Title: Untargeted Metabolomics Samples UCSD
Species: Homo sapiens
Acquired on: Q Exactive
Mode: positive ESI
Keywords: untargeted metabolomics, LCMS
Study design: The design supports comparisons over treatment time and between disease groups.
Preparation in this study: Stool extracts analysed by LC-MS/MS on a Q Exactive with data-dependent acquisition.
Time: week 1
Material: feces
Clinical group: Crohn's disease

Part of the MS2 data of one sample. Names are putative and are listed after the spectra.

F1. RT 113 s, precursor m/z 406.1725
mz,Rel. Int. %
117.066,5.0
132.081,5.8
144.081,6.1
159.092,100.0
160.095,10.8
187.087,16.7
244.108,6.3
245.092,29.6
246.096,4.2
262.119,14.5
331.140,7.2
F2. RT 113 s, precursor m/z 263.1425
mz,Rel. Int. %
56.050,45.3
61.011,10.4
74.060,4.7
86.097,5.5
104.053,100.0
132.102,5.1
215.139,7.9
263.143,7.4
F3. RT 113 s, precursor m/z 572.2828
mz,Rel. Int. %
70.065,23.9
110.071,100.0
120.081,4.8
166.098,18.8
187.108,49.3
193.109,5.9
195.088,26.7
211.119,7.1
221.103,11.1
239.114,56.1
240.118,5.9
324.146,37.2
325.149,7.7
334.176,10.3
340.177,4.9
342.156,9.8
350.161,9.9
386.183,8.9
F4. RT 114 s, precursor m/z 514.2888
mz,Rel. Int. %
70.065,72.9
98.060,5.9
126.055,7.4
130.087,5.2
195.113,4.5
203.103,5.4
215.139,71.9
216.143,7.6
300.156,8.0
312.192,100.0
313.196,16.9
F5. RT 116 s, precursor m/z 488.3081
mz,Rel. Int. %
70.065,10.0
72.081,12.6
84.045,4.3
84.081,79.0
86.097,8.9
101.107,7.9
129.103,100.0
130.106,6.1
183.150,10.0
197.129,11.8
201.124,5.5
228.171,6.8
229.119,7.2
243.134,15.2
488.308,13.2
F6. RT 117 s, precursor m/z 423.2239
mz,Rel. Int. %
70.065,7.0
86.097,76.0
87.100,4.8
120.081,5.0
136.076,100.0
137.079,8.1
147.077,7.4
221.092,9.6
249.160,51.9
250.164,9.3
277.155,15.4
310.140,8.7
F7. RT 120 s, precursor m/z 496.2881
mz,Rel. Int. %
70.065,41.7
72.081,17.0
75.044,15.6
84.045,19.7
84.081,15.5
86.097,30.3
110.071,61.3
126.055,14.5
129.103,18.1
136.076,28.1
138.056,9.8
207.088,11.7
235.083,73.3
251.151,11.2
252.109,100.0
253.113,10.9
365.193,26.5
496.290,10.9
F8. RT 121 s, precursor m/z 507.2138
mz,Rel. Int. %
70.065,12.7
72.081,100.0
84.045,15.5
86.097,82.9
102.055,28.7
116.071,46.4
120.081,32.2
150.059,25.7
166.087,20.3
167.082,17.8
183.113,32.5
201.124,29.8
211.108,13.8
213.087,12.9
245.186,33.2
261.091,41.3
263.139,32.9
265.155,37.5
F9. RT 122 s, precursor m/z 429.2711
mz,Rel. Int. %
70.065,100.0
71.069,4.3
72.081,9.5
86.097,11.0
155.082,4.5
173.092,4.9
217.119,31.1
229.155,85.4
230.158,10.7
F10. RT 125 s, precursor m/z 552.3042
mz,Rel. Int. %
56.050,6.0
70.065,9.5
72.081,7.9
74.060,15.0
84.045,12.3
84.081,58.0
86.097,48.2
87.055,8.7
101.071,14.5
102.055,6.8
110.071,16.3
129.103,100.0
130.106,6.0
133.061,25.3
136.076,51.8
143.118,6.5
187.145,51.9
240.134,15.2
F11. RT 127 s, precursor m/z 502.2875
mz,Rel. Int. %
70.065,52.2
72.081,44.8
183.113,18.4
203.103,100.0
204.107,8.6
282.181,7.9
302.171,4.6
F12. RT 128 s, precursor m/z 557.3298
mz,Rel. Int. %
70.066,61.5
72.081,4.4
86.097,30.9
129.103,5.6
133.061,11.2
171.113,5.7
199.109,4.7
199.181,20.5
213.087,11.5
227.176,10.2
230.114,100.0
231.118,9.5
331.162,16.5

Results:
F1 (406.1725): Likely formula C18H23N5O6 ([M+H]+, ion C18H24N5O6+). Likely class: Polypeptides.
Possible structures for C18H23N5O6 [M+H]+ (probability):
- NCC(=O)NC(CO)C(=O)NC(Cc1c[nH]c2ccccc12)C(=O)NCC(=O)O (in silico), p=14%
- NC(CO)C(=O)NCC(=O)NC(Cc1c[nH]c2ccccc12)C(=O)NCC(=O)O (in silico), p=5%
- not listed, p=81%
Peak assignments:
- 117.066 C4H9N2O2+
- 132.081 C9H10N+
- 144.081 C10H10N+
- 159.092 C10H11N2+
- 187.087 C11H11N2O+
- 244.108 C13H14N3O2+ (loss of C5H10N2O4)
- 245.092 C13H13N2O3+ (loss of C5H11N3O3)
- 262.119 C13H16N3O3+ (loss of C5H8N2O3)
- 331.140 C16H19N4O4+ (loss of C2H5NO2)
F2 (263.1425): Likely formula C11H22N2O3S ([M+H]+, ion C11H23N2O3S+).
Possible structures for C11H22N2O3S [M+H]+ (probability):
- methionylisoleucine, CCC(C)C(NC(=O)C(N)CCSC)C(=O)O, p=42%
- Met-Leu, CSCCC(N)C(=O)NC(CC(C)C)C(=O)O, p=17%
- not listed, p=41%
Peak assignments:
- 56.050 C3H6N+
- 61.011 C2H5S+
- 74.060 C3H8NO+ (loss of C8H15NO2S)
- 86.097 C5H12N+ (loss of C6H11NO3S)
- 104.053 C4H10NS+ (loss of C7H13NO3)
- 132.102 C6H14NO2+ (loss of C5H9NOS)
- 215.139 C10H19N2O3+ (loss of CH4S)
- 263.143 C11H23N2O3S+ precursor
F3 (572.2828): Likely formula C27H37N7O7 ([M+H]+, ion C27H38N7O7+). Likely class: Polypeptides.
Possible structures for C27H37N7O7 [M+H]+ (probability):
- CC(NC(=O)C1CCCN1C(=O)C(Cc1ccccc1)NC(=O)C(NC(=O)C(N)Cc1cnc[nH]1)C(C)O)C(=O)O (in silico), p=21%
- not listed, p=79%
Peak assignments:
- 70.065 C4H8N+
- 110.071 C5H8N3+
- 120.081 C8H10N+
- 166.098 C8H12N3O+
- 187.108 C8H15N2O3+
- 193.109 C9H13N4O+
- 195.088 C8H11N4O2+
- 211.119 C9H15N4O2+
- 221.103 C10H13N4O2+
- 239.114 C10H15N4O3+
- 334.176 C17H24N3O4+
- 386.183 C19H24N5O4+ (loss of C8H14N2O3)
F4 (514.2888): Likely formula C23H39N5O8 ([M+H]+, ion C23H40N5O8+).
Possible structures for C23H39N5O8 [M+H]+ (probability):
- CC(C)C(NC(=O)C1CCCN1C(=O)C1CCCN1C(=O)C(NC(=O)C(N)C(C)O)C(C)O)C(=O)O (in silico), p=22%
- not listed, p=78%
Peak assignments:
- 70.065 C4H8N+
- 98.060 C5H8NO+
- 126.055 C6H8NO2+
- 130.087 C6H12NO2+
- 195.113 C10H15N2O2+
- 203.103 C8H15N2O4+
- 215.139 C10H19N2O3+
- 300.156 C13H22N3O5+
- 312.192 C15H26N3O4+
F5 (488.3081): Likely formula C22H41N5O7 ([M+H]+, ion C22H42N5O7+).
Peak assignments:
- 70.065 C4H8N+
- 72.081 C4H10N+
- 84.045 C4H6NO+
- 84.081 C5H10N+
- 86.097 C5H12N+
- 101.107 C5H13N2+
- 129.103 C6H13N2O+
- 183.150 C10H19N2O+
- 197.129 C10H17N2O2+
- 201.124 C9H17N2O3+
- 228.171 C11H22N3O2+
- 229.119 C10H17N2O4+
- 243.134 C11H19N2O4+
- 488.308 C22H42N5O7+ precursor
F6 (423.2239): Likely formula C20H30N4O6 ([M+H]+, ion C20H31N4O6+). Likely class: Polypeptides.
Peak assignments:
- 70.065 C4H8N+
- 86.097 C5H12N+
- 120.081 C8H10N+
- 136.076 C8H10NO+
- 147.077 C5H11N2O3+
- 221.092 C11H13N2O3+
- 249.160 C14H21N2O2+ (loss of C6H10N2O4)
- 277.155 C15H21N2O3+ (loss of C5H10N2O3)
- 310.140 C14H20N3O5+ (loss of C6H11NO)
F7 (496.2881): Likely formula C22H37N7O6 ([M+H]+, ion C22H38N7O6+). Likely class: Polypeptides.
Peak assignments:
- 70.065 C4H8N+
- 72.081 C4H10N+
- 75.044 C3H7O2+
- 84.045 C4H6NO+
- 84.081 C5H10N+
- 86.097 C5H12N+
- 110.071 C5H8N3+
- 126.055 C6H8NO2+
- 129.103 C6H13N2O+
- 136.076 C8H10NO+
- 138.056 C7H8NO2+
- 207.088 C9H11N4O2+
- 235.083 C10H11N4O3+
- 251.151 C12H19N4O2+
- 252.109 C10H14N5O3+
- 365.193 C16H25N6O4+ (loss of C6H13NO2)
- 496.290 C22H38N7O6+ precursor
F8 (507.2138): Likely formula C20H34N4O9S ([M+H]+, ion C20H35N4O9S+). Likely class: Polypeptides.
Possible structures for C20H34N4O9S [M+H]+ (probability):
- CSCCC(NC(=O)C(CCC(=O)O)NC(=O)C(NC(=O)C(N)CCC(=O)O)C(C)C)C(=O)O (in silico), p=17%
- not listed, p=83%
Peak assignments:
- 70.065 C4H8N+
- 72.081 C4H10N+
- 84.045 C4H6NO+
- 86.097 C5H12N+
- 102.055 C4H8NO2+
- 116.071 C5H10NO2+
- 120.081 C8H10N+
- 150.059 C5H12NO2S+
- 166.087 C9H12NO2+
- 167.082 C8H11N2O2+
- 183.113 C9H15N2O2+
- 201.124 C9H17N2O3+
- 211.108 C10H15N2O3+
- 213.087 C9H13N2O4+
- 245.186 C12H25N2O3+
- 263.139 C14H19N2O3+
- 265.155 C14H21N2O3+
F9 (429.2711): Likely formula C20H36N4O6 ([M+H]+, ion C20H37N4O6+). Likely class: Polypeptides.
Peak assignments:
- 70.065 C4H8N+
- 72.081 C4H10N+
- 86.097 C5H12N+
- 155.082 C7H11N2O2+
- 173.092 C7H13N2O3+
- 217.119 C9H17N2O4+
- 229.155 C11H21N2O3+
F10 (552.3042): The ion is C26H42N5O8+. Likely class: Polypeptides.
Peak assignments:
- 56.050 C3H6N+
- 70.065 C4H8N+
- 72.081 C4H10N+
- 74.060 C3H8NO+
- 84.045 C4H6NO+
- 84.081 C5H10N+
- 86.097 C5H12N+
- 87.055 C3H7N2O+
- 101.071 C4H9N2O+
- 102.055 C4H8NO2+
- 110.071 C5H8N3+
- 129.103 C6H13N2O+
- 133.061 C4H9N2O3+
- 136.076 C8H10NO+
- 143.118 C7H15N2O+
- 187.145 C9H19N2O2+
- 240.134 C11H18N3O3+
F11 (502.2875): Likely formula C22H39N5O8 ([M+H]+, ion C22H40N5O8+). Likely class: Polypeptides.
Peak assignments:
- 70.065 C4H8N+
- 72.081 C4H10N+
- 183.113 C9H15N2O2+
- 203.103 C8H15N2O4+
- 282.181 C14H24N3O3+
- 302.171 C13H24N3O5+
F12 (557.3298): Likely formula C25H44N6O8 ([M+H]+, ion C25H45N6O8+).
Peak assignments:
- 70.066 C4H8N+
- 72.081 C4H10N+
- 86.097 C5H12N+
- 129.103 C6H13N2O+
- 133.061 C4H9N2O3+
- 171.113 C8H15N2O2+
- 199.109 C9H15N2O3+
- 199.181 C11H23N2O+
- 213.087 C9H13N2O4+
- 227.176 C12H23N2O2+
- 230.114 C9H16N3O4+
- 331.162 C13H23N4O6+
